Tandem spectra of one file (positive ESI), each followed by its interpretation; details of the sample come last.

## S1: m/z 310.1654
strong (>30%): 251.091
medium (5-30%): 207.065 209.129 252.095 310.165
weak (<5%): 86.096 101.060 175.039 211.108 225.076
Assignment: C16H24NO5, seen as [M]+. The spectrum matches Sinapine, COc1cc(C=CC(=O)OCC[N+](C)(C)C)cc(OC)c1O (MSI level 2). Class: Phenylpropanoids and polyketides / Cinnamic acids and derivatives. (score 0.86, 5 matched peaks). tR 139 s.
Peak assignments: 207.065 C11H11O4+ loss of C5H13NO; 251.091 C13H15O5+ loss of C3H9N; 310.165 precursor

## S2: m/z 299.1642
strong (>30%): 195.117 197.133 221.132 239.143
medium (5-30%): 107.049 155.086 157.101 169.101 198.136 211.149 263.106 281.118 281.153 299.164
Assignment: The ion is C19H23O3+. tR 183 s.
Peak assignments: 107.049 C7H7O+ loss of C12H16O2; 155.086 C12H11+ loss of C7H12O3; 157.101 C12H13+ loss of C7H10O3; 169.101 C13H13+ loss of C6H10O3; 195.117 C15H15+ loss of C4H8O3; 197.133 C15H17+ loss of C4H6O3; 211.149 C16H19+ loss of C3H4O3; 221.132 C17H17+ loss of C2H6O3; 239.143 C17H19O+ loss of C2H4O2; 281.153 C19H21O2+ loss of H2O; 299.164 precursor

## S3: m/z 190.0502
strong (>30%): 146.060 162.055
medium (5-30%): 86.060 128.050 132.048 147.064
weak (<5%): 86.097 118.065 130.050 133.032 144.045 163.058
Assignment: Ion C10H8NO3+, likely [M+H]+ of C10H7NO3; structure open. tR 46 s.
Peak assignments: 128.050 C9H6N+ loss of CH2O3; 146.060 C9H8NO+ loss of CO2; 162.055 C9H8NO2+ loss of CO

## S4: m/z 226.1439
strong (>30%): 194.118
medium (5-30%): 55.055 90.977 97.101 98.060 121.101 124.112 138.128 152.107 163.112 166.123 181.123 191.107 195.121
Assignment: The ion is C12H20NO3+. tR 183 s.
Peak assignments: 55.055 C4H7+ loss of C8H13NO3; 97.101 C7H13+ loss of C5H7NO3; 98.060 C5H8NO+ loss of C7H12O2; 121.101 C9H13+ loss of C3H7NO3; 124.112 C8H14N+ loss of C4H6O3; 138.128 C9H16N+ loss of C3H4O3; 152.107 C9H14NO+ loss of C3H6O2; 163.112 C11H15O+ loss of CH5NO2; 166.123 C10H16NO+ loss of C2H4O2; 181.123 C11H17O2+ loss of CH3NO; 191.107 C12H15O2+ loss of H2O + NH3; 194.118 C11H16NO2+ loss of CH4O

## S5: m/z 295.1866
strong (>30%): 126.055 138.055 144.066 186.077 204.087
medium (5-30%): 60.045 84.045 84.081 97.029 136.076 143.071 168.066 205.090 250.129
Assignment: Ion C12H27N2O6+, likely [M+NH4]+ of C12H23NO6; structure open. Class: Organooxygen compounds. tR 27 s.
Structure candidates for C12H23NO6 [M+NH4]+, most likely first: CCC(C)OC1OC(CO)C(O)C(O)C1NC(C)=O: 9%; CCCCOC1OC(CO)C(O)C(O)C1NC(C)=O: 9%; tert-Butyl 2-acetamido-2-deoxy-b-glucopyranoside, CC(=O)NC1C(OC(C)(C)C)OC(CO)C(O)C1O: 9%; something else: 73%
Peak assignments: 60.045 C2H6NO+; 84.045 C4H6NO+; 84.081 C5H10N+; 97.029 C5H5O2+ loss of C7H22N2O4; 126.055 C6H8NO2+ loss of C6H19NO4; 136.076 C8H10NO+ loss of C4H17NO5; 138.055 C7H8NO2+ loss of C5H19NO4; 143.071 C7H11O3+ loss of C5H16N2O3; 144.066 C6H10NO3+ loss of C6H17NO3; 250.129 C10H20NO6+ loss of C2H7N

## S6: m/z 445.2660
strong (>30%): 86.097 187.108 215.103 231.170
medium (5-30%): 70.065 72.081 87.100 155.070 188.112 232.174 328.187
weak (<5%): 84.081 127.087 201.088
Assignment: Ion C20H37N4O7+, likely [M+H]+ of C20H36N4O7; structure open. Class: Polypeptides. tR 154 s.
Structure candidates for C20H36N4O7 [M+H]+, most likely first: CC(C)CC(NC(=O)C(NC(=O)C(N)CC(=O)O)C(C)C)C(=O)NC(C(=O)O)C(C)C (in silico): 16%; CCC(C)C(NC(=O)C(NC(=O)C(N)CC(=O)O)C(C)C)C(=O)NC(C(=O)O)C(C)C (in silico): 3%; something else: 81%
Peak assignments: 70.065 C4H8N+; 72.081 C4H10N+; 86.097 C5H12N+; 127.087 C6H11N2O+; 155.070 C8H11O3+; 187.108 C8H15N2O3+; 201.088 C8H13N2O4+; 215.103 C9H15N2O4+; 231.170 C11H23N2O3+; 328.187 C15H26N3O5+ loss of C5H11NO2

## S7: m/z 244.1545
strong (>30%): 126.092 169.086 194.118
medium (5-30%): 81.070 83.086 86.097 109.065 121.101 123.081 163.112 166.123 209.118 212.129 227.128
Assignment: The ion is C12H22NO4+. tR 186 s.
Peak assignments: 81.070 C6H9+ loss of C6H13NO4; 83.086 C6H11+ loss of C6H11NO4; 86.097 C5H12N+ loss of C7H10O4; 109.065 C7H9O+ loss of C5H13NO3; 121.101 C9H13+ loss of C3H9NO4; 123.081 C8H11O+ loss of C4H11NO3; 126.092 C7H12NO+ loss of C5H10O3; 163.112 C11H15O+ loss of CH7NO3; 166.123 C10H16NO+ loss of C2H6O3; 169.086 C9H13O3+ loss of C3H9NO; 194.118 C11H16NO2+ loss of CH6O2; 209.118 C12H17O3+ loss of H2O + NH3; 212.129 C11H18NO3+ loss of CH4O; 227.128 C12H19O4+ loss of NH3

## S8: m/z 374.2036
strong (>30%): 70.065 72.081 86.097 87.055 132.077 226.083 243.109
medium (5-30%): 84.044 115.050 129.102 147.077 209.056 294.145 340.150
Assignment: Ion C15H28N5O6+, likely [M+H]+ of C15H27N5O6; structure open. tR 38 s.
Structure candidates for C15H27N5O6 [M+H]+, most likely first: Asn-Gln-Ile, CCC(C)C(NC(=O)C(CCC(N)=O)NC(=O)C(N)CC(N)=O)C(=O)O: 9%; Asn-Gln-Leu, CC(C)CC(NC(=O)C(CCC(N)=O)NC(=O)C(N)CC(N)=O)C(=O)O: 7%; something else: 84%
Peak assignments: 70.065 C4H8N+; 72.081 C4H10N+; 84.044 C4H6NO+; 86.097 C5H12N+; 87.055 C3H7N2O+; 115.050 C4H7N2O2+; 129.102 C6H13N2O+; 132.077 C4H10N3O2+; 147.077 C5H11N2O3+; 226.083 C9H12N3O4+ loss of C6H16N2O2; 243.109 C9H15N4O4+ loss of C6H13NO2; 294.145 C14H20N3O4+ loss of CH8N2O2

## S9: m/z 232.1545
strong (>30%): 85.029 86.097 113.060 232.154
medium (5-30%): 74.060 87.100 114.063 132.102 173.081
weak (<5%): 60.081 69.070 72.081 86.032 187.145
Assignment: CAR 4:0, C11H21NO4, [M+H]+; acylcarnitine by its class-specific fragments. tR 41 s.
Peak assignments: 74.060 C3H8NO+ loss of C8H14O3; 85.029 C4H5O2+ loss of C7H17NO2; 86.097 C5H12N+ loss of C6H10O4; 113.060 C6H9O2+ loss of C5H13NO2; 132.102 C6H14NO2+ loss of C5H8O2; 173.081 C8H13O4+ loss of C3H9N; 232.154 precursor

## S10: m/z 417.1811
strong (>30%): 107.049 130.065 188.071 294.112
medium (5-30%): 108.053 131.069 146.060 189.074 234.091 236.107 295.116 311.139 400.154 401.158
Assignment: Ion C25H25N2O4+, likely [M+H]+ of C25H24N2O4; structure open. tR 192 s.
Peak assignments: 107.049 C7H7O+; 130.065 C9H8N+; 146.060 C9H8NO+; 188.071 C11H10NO2+; 234.091 C16H12NO+ loss of C9H13NO3; 236.107 C16H14NO+ loss of C9H11NO3; 294.112 C18H16NO3+ loss of C7H9NO; 311.139 C18H19N2O3+ loss of C7H6O; 400.154 C25H22NO4+ loss of NH3

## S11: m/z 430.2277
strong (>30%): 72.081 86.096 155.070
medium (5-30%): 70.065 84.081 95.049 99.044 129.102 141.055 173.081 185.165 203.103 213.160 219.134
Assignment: The ion is C17H36NO11+. Class: Organooxygen compounds. tR 134 s.
Peak assignments: 95.049 C6H7O+; 99.044 C5H7O2+; 141.055 C7H9O3+; 155.070 C8H11O3+; 173.081 C8H13O4+

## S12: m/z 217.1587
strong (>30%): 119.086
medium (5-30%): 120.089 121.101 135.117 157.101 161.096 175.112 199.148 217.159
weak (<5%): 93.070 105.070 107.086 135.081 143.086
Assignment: The ion is C15H21O+. Class: Prenol lipids. tR 202 s.
Peak assignments: 119.086 C9H11+ loss of C6H10O; 121.101 C9H13+ loss of C6H8O; 135.081 C9H11O+ loss of C6H10; 135.117 C10H15+ loss of C5H6O; 157.101 C12H13+ loss of C3H8O; 161.096 C11H13O+ loss of C4H8; 175.112 C12H15O+ loss of C3H6; 199.148 C15H19+ loss of H2O; 217.159 precursor

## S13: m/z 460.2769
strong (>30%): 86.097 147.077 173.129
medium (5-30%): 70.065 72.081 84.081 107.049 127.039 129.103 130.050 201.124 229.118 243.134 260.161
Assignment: Ion C20H38N5O7+, likely [M+H]+ of C20H37N5O7; structure open. tR 143 s.
Peak assignments: 70.065 C4H8N+; 72.081 C4H10N+; 84.081 C5H10N+; 86.097 C5H12N+; 107.049 C7H7O+; 127.039 C6H7O3+; 129.103 C6H13N2O+; 130.050 C5H8NO3+; 147.077 C5H11N2O3+; 173.129 C8H17N2O2+; 201.124 C9H17N2O3+; 229.118 C10H17N2O4+; 243.134 C11H19N2O4+; 260.161 C11H22N3O4+

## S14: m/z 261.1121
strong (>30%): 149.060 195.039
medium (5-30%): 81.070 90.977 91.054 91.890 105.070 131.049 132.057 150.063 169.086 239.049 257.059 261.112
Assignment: The ion is C15H17O4+. tR 208 s.
Peak assignments: 81.070 C6H9+ loss of C9H8O4; 91.054 C7H7+ loss of C8H10O4; 105.070 C8H9+ loss of C7H8O4; 131.049 C9H7O+ loss of C6H10O3; 149.060 C9H9O2+ loss of C6H8O2; 169.086 C9H13O3+ loss of C6H4O; 261.112 precursor

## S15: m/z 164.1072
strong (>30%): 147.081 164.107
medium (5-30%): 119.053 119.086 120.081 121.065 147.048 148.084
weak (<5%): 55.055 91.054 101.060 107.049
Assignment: The ion is C10H14NO+. tR 28 s.
Peak assignments: 119.086 C9H11+ loss of CH3NO; 120.081 C8H10N+ loss of C2H4O; 121.065 C8H9O+ loss of C2H5N; 147.081 C10H11O+ loss of NH3; 164.107 precursor

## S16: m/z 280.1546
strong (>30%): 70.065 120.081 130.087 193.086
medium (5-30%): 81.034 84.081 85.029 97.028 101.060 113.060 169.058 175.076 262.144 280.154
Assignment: The ion is C15H22NO4+. tR 31 s.
Peak assignments: 70.065 C4H8N+; 81.034 C5H5O+ loss of C10H17NO3; 84.081 C5H10N+ loss of C10H12O4; 85.029 C4H5O2+ loss of C11H17NO2; 97.028 C5H5O2+ loss of C10H17NO2; 101.060 C5H9O2+ loss of C10H13NO2; 113.060 C6H9O2+ loss of C9H13NO2; 120.081 C8H10N+ loss of C7H12O4; 130.087 C6H12NO2+ loss of C9H10O2; 175.076 C11H11O2+ loss of C4H11NO2; 193.086 C11H13O3+ loss of C4H9NO; 262.144 C15H20NO3+ loss of H2O; 280.154 precursor

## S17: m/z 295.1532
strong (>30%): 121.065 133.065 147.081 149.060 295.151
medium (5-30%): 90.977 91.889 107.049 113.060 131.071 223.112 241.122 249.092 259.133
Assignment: The ion is C16H23O5+. tR 191 s.
Peak assignments: 107.049 C7H7O+ loss of C9H16O4; 113.060 C6H9O2+ loss of C10H14O3; 121.065 C8H9O+ loss of C8H14O4; 131.071 C6H11O3+ loss of C10H12O2; 133.065 C9H9O+ loss of C7H14O4; 147.081 C10H11O+ loss of C6H12O4; 149.060 C9H9O2+ loss of C7H14O3; 223.112 C16H15O+ loss of H8O4; 241.122 C16H17O2+ loss of 3 H2O; 259.133 C16H19O3+ loss of 2 H2O; 295.151 precursor

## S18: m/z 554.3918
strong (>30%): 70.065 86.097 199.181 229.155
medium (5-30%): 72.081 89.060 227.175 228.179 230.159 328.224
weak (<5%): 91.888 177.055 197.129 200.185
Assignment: Ion C28H52N5O6+, likely [M+H]+ of C28H51N5O6; structure open. Class: Polypeptides. tR 189 s.
Peak assignments: 70.065 C4H8N+; 72.081 C4H10N+; 86.097 C5H12N+; 197.129 C10H17N2O2+; 199.181 C11H23N2O+; 227.175 C12H23N2O2+; 229.155 C11H21N2O3+; 328.224 C16H30N3O4+

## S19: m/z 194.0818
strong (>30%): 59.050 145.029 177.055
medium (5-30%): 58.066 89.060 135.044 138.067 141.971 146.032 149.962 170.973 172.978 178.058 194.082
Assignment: The ion is C10H12NO3+. tR 130 s.
Peak assignments: 58.066 C3H8N+ loss of C7H4O3; 59.050 C3H7O+ loss of C7H5NO2; 89.060 C4H9O2+ loss of C6H3NO; 135.044 C8H7O2+ loss of C2H5NO; 145.029 C9H5O2+ loss of CH7NO; 177.055 C10H9O3+ loss of NH3; 194.082 precursor

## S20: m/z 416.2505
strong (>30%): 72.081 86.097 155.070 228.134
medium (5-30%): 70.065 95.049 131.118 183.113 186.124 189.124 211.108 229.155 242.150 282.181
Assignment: Ion C18H34N5O6+, likely [M+H]+ of C18H33N5O6; structure open. Class: Polypeptides. tR 113 s.
Structure candidates for C18H33N5O6 [M+H]+, most likely first: CCC(C)C(N)C(=O)NC(CC(N)=O)C(=O)NC(C(=O)NC(C)C(=O)O)C(C)C (in silico): 17%; something else: 83%
Peak assignments: 70.065 C4H8N+; 72.081 C4H10N+; 86.097 C5H12N+; 95.049 C6H7O+; 131.118 C6H15N2O+; 155.070 C8H11O3+; 183.113 C9H15N2O2+; 186.124 C8H16N3O2+; 189.124 C8H17N2O3+; 211.108 C10H15N2O3+; 228.134 C10H18N3O3+ loss of C8H16N2O3; 229.155 C11H21N2O3+ loss of C7H13N3O3; 242.150 C11H20N3O3+ loss of C7H14N2O3; 282.181 C14H24N3O3+ loss of C4H10N2O3

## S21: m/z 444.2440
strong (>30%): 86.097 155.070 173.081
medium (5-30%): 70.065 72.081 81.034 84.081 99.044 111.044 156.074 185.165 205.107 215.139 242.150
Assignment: The ion is C18H38NO11+. Class: Organooxygen compounds. tR 147 s.
Peak assignments: 81.034 C5H5O+; 99.044 C5H7O2+; 111.044 C6H7O2+; 155.070 C8H11O3+; 173.081 C8H13O4+; 205.107 C9H17O5+

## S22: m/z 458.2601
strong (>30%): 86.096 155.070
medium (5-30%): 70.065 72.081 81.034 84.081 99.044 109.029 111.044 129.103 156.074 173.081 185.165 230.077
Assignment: The ion is C19H40NO11+. Class: Organooxygen compounds. tR 133 s.
Peak assignments: 81.034 C5H5O+; 99.044 C5H7O2+; 109.029 C6H5O2+; 111.044 C6H7O2+; 155.070 C8H11O3+; 173.081 C8H13O4+

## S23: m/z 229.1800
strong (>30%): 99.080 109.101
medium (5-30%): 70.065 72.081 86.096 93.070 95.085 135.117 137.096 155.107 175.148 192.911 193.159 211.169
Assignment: Level 4: C13H25O3+. tR 109 s.
Peak assignments: 93.070 C7H9+ loss of C6H16O3; 95.085 C7H11+ loss of C6H14O3; 99.080 C6H11O+ loss of C7H14O2; 109.101 C8H13+ loss of C5H12O3; 135.117 C10H15+ loss of C3H10O3; 155.107 C9H15O2+ loss of C4H10O; 175.148 C13H19+ loss of 3 H2O; 193.159 C13H21O+ loss of 2 H2O; 211.169 C13H23O2+ loss of H2O

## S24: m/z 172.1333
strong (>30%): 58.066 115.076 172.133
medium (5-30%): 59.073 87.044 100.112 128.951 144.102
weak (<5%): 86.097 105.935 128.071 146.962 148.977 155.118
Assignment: The ion is C9H18NO2+. tR 25 s.
Peak assignments: 58.066 C3H8N+ loss of C6H10O2; 86.097 C5H12N+ loss of C4H6O2; 87.044 C4H7O2+ loss of C5H11N; 100.112 C6H14N+ loss of C3H4O2; 115.076 C6H11O2+ loss of C3H7N; 128.071 C6H10NO2+ loss of C3H8; 144.102 C7H14NO2+ loss of C2H4; 172.133 precursor

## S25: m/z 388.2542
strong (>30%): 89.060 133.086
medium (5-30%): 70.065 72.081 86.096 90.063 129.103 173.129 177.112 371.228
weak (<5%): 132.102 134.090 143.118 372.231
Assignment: The ion is C16H38NO9+. tR 143 s.
Peak assignments: 89.060 C4H9O2+; 133.086 C6H13O3+; 177.112 C8H17O4+; 371.228 C16H35O9+ loss of NH3

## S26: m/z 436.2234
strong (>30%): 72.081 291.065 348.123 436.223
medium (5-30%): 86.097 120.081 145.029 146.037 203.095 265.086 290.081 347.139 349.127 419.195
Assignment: Ion C25H30N3O4+, likely [M+H]+ of C25H29N3O4; structure open. tR 163 s.
Structure candidates for C25H29N3O4 [M+H]+, most likely first: Cadabicine, O=C1C=Cc2ccc(O)c(c2)Oc2ccc(cc2)C=CC(=O)NCCCNCCCCN1: 28%; O=C1C=Cc2ccc(cc2)Oc2cc(ccc2O)C=CC(=O)NCCCNCCCCN1 (in silico): 8%; something else: 64%
Peak assignments: 72.081 C4H10N+; 86.097 C5H12N+; 120.081 C8H10N+; 145.029 C9H5O2+; 146.037 C9H6O2+•; 203.095 C12H13NO2+•; 265.086 C17H13O3+ loss of C8H17N3O; 290.081 C18H12NO3+ loss of C7H18N2O; 291.065 C18H11O4+ loss of C7H19N3; 347.139 C21H19N2O3+ loss of C4H11NO; 348.123 C21H18NO4+ loss of C4H12N2; 436.223 precursor

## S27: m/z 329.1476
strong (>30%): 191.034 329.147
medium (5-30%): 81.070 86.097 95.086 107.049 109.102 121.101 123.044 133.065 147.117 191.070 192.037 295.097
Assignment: The ion is C16H22N2NaO4+. This ion alone may not settle the call. tR 192 s.
Peak assignments: 81.070 C6H9+; 86.097 C5H12N+; 95.086 C7H11+; 107.049 C7H7O+; 109.102 C8H13+; 121.101 C9H13+; 123.044 C7H7O2+; 133.065 C9H9O+ loss of C7H13N2NaO3; 147.117 C11H15+ loss of C5H7N2NaO4; 191.034 C10H7O4+ loss of C6H15N2Na; 191.070 C11H11O3+ loss of C5H11N2NaO; 329.147 precursor

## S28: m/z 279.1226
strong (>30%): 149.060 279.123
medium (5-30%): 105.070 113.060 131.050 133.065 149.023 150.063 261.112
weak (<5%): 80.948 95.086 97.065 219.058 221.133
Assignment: The ion is C15H19O5+. tR 211 s.
Peak assignments: 97.065 C6H9O+ loss of C9H10O4; 105.070 C8H9+ loss of C7H10O5; 113.060 C6H9O2+ loss of C9H10O3; 131.050 C9H7O+ loss of C6H12O4; 133.065 C9H9O+ loss of C6H10O4; 149.023 C8H5O3+ loss of C7H14O2; 149.060 C9H9O2+ loss of C6H10O3; 261.112 C15H17O4+ loss of H2O; 279.123 precursor

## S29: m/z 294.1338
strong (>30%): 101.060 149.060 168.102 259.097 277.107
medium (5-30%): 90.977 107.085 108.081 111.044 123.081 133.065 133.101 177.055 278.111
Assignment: The ion is C15H20NO5+. tR 201 s.
Peak assignments: 101.060 C5H9O2+ loss of C10H11NO3; 107.085 C8H11+ loss of C7H9NO5; 111.044 C6H7O2+ loss of C9H13NO3; 123.081 C8H11O+ loss of C7H9NO4; 133.065 C9H9O+ loss of C6H11NO4; 133.101 C10H13+ loss of C5H7NO5; 149.060 C9H9O2+ loss of C6H11NO3; 168.102 C9H14NO2+ loss of C6H6O3; 177.055 C10H9O3+ loss of C5H11NO2; 259.097 C15H15O4+ loss of H2O + NH3; 277.107 C15H17O5+ loss of NH3

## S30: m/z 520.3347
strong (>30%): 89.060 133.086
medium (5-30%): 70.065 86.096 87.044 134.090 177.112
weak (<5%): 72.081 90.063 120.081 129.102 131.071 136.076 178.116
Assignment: The ion is C22H50NO12+. Class: Organooxygen compounds. tR 160 s.
Peak assignments: 87.044 C4H7O2+; 89.060 C4H9O2+; 131.071 C6H11O3+; 133.086 C6H13O3+; 177.112 C8H17O4+

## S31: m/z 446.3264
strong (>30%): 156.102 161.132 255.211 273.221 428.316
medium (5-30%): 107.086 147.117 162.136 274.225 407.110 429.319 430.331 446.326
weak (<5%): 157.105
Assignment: The ion is C27H44NO4+. tR 213 s.
Peak assignments: 107.086 C8H11+; 147.117 C11H15+; 156.102 C8H14NO2+; 161.132 C12H17+; 255.211 C19H27+ loss of C8H17NO4; 273.221 C19H29O+ loss of C8H15NO3; 428.316 C27H42NO3+ loss of H2O; 446.326 precursor

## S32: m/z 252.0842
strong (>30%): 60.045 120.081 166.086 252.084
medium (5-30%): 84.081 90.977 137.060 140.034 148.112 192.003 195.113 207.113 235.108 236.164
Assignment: The ion is C10H15NNaO5+. Class: Carboxylic acids and derivatives. This ion alone may not settle the call. tR 51 s.
Peak assignments: 60.045 C2H6NO+ loss of C8H9NaO4; 84.081 C5H10N+ loss of C5H5NaO5; 120.081 C8H10N+ loss of C2H5NaO5; 137.060 C8H9O2+ loss of C2H6NNaO3; 140.034 C6H6NO3+ loss of C4H9NaO2; 166.086 C9H12NO2+ loss of CH3NaO3; 252.084 precursor

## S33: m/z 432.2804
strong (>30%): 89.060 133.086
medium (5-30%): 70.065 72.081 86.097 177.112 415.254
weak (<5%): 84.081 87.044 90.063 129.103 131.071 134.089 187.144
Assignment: The ion is C18H42NO10+. Class: Organooxygen compounds. tR 150 s.
Peak assignments: 87.044 C4H7O2+; 89.060 C4H9O2+; 133.086 C6H13O3+; 177.112 C8H17O4+; 415.254 C18H39O10+ loss of NH3

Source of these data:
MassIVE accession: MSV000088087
